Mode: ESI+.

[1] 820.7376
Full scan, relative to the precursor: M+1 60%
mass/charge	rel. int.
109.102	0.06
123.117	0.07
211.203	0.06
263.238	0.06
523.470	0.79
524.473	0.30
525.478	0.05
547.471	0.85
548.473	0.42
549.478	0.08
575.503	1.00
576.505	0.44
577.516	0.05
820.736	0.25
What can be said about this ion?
Lipid: TG 48:2 (C51H94O6, [M+NH4]+). RT = 502 s Energy setting: 20.
Peak assignments: m/z 820.736 C51H98NO6+ (precursor) | m/z 577.516 C37H69O4+ | m/z 575.503 C37H67O4+ | m/z 547.471 C35H63O4+ | m/z 523.470 C33H63O4+ | m/z 263.238 C18H31O+ | m/z 123.117 C9H15+ | m/z 109.102 C8H13+

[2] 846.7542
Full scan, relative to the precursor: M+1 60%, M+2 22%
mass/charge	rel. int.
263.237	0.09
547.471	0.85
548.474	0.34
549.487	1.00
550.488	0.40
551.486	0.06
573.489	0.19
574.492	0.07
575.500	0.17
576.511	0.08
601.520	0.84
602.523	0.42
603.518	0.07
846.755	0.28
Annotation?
Level 3: TG 50:3 | C53H96O6 | [M+NH4]+. Only the total of carbons and double bonds is known. RT = 502 s Energy setting: 20.
Peak assignments: m/z 846.755 C53H100NO6+ (precursor) | m/z 601.520 C39H69O4+ | m/z 575.500 C37H67O4+ | m/z 573.489 C37H65O4+ | m/z 549.487 C35H65O4+ | m/z 547.471 C35H63O4+ | m/z 263.237 C18H31O+

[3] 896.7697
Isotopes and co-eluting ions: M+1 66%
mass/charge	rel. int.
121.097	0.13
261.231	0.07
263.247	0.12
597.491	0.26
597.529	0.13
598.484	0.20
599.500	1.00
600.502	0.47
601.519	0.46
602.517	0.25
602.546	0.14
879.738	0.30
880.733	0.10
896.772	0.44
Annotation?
Ion formula C57H102NO6+; adduct and structure open. Likely class: Glycerolipids. (p = 1.00). RT = 502 s Energy setting: 20.
Peak assignments: m/z 896.772 C57H102NO6+ (precursor) | m/z 602.517 C38H68NO4+ | m/z 601.519 C39H69O4+ | m/z 599.500 C39H67O4+ | m/z 598.484 C38H64NO4+ | m/z 597.491 C39H65O4+

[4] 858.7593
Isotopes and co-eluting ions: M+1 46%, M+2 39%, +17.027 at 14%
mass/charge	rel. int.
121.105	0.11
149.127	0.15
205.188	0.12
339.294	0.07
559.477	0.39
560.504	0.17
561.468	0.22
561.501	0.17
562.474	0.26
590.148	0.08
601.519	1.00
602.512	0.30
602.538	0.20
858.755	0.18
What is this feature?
No annotation. RT = 502 s Energy setting: 20.

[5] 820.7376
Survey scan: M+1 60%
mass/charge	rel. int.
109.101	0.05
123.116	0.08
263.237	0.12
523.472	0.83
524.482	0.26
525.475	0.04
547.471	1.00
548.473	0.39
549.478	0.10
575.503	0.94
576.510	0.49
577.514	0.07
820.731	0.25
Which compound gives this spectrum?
triacylglycerol; TG 48:2; C51H94O6; [M+NH4]+. RT = 502 s Energy setting: 20.
Peak assignments: m/z 820.731 C51H98NO6+ (precursor) | m/z 576.510 C37H68O4+• | m/z 575.503 C37H67O4+ | m/z 547.471 C35H63O4+ | m/z 523.472 C33H63O4+ | m/z 263.237 C18H31O+ | m/z 109.101 C8H13+

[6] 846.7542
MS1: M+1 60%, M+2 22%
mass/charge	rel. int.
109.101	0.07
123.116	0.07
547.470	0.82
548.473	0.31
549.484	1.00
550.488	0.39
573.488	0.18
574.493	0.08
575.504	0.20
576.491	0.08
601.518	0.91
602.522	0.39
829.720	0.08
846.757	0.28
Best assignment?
Lipid: TG 50:3 (C53H96O6, [M+NH4]+). Sum composition; the individual chains are not resolved. RT = 503 s Energy setting: 20.
Peak assignments: m/z 846.757 C53H100NO6+ (precursor) | m/z 601.518 C39H69O4+ | m/z 575.504 C37H67O4+ | m/z 573.488 C37H65O4+ | m/z 547.470 C35H63O4+ | m/z 109.101 C8H13+

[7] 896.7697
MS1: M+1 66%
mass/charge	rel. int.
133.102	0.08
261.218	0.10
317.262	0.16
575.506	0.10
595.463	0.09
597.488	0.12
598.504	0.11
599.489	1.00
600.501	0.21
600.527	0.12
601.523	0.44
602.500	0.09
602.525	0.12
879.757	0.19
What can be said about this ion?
Ion formula C57H102NO6+; adduct and structure open. Likely class: Glycerolipids. (p = 0.99). RT = 503 s Energy setting: 20.
Peak assignments: m/z 600.501 C38H66NO4+ | m/z 599.489 C38H65NO4+• | m/z 598.504 C35H68NO6+ | m/z 597.488 C39H65O4+

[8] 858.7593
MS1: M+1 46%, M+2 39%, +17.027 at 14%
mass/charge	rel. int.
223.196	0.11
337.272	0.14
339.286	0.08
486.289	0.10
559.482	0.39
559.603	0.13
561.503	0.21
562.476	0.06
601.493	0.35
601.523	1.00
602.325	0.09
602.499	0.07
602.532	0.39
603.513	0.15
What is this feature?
No confident match or formula. RT = 503 s Energy setting: 20.

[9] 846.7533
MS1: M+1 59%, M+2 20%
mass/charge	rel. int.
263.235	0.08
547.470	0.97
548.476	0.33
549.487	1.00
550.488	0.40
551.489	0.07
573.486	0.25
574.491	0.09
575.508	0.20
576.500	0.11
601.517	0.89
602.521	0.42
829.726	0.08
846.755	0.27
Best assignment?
Lipid: TG 50:3 (C53H96O6, [M+NH4]+). Sum composition; the individual chains are not resolved. RT = 503 s Energy setting: 20.
Peak assignments: m/z 846.755 C53H100NO6+ (precursor) | m/z 829.726 C53H97O6+ (loss of NH3) | m/z 601.517 C39H69O4+ | m/z 576.500 C36H66NO4+ | m/z 573.486 C37H65O4+ | m/z 549.487 C35H65O4+ | m/z 547.470 C35H63O4+

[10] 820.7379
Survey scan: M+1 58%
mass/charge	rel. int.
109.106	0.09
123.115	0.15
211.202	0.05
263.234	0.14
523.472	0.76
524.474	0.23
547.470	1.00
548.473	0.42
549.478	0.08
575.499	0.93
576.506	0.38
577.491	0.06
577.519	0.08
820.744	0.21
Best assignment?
Lipid: TG 48:2 (C51H94O6, [M+NH4]+). RT = 504 s Energy setting: 20.
Peak assignments: m/z 820.744 C51H98NO6+ (precursor) | m/z 577.519 C37H69O4+ | m/z 547.470 C35H63O4+ | m/z 523.472 C33H63O4+

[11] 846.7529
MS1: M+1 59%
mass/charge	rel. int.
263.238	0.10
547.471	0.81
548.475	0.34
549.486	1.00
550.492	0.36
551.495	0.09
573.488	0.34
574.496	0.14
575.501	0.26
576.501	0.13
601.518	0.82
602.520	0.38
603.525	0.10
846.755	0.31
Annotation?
Level 3: TG 50:3 | C53H96O6 | [M+NH4]+. RT = 505 s Energy setting: 20.
Peak assignments: m/z 846.755 C53H100NO6+ (precursor) | m/z 601.518 C39H69O4+ | m/z 576.501 C36H66NO4+ | m/z 575.501 C37H67O4+ | m/z 574.496 C37H66O4+• | m/z 573.488 C37H65O4+ | m/z 549.486 C35H65O4+ | m/z 547.471 C35H63O4+ | m/z 263.238 C18H31O+

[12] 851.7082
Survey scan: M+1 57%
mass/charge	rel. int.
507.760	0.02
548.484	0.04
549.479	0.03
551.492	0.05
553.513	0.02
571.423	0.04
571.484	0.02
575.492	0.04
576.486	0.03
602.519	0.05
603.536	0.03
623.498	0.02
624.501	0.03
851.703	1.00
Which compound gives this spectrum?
Unassigned. RT = 505 s Energy setting: 20.

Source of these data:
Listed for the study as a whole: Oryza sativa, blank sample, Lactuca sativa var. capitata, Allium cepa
Mass spectrometer: Waters Xevo G2 Q-Tof
This injection: organism: Oryza rufipogon; biomaterial provider: National BioResource Project; strain: W1866; tissue: caryopsis
Study: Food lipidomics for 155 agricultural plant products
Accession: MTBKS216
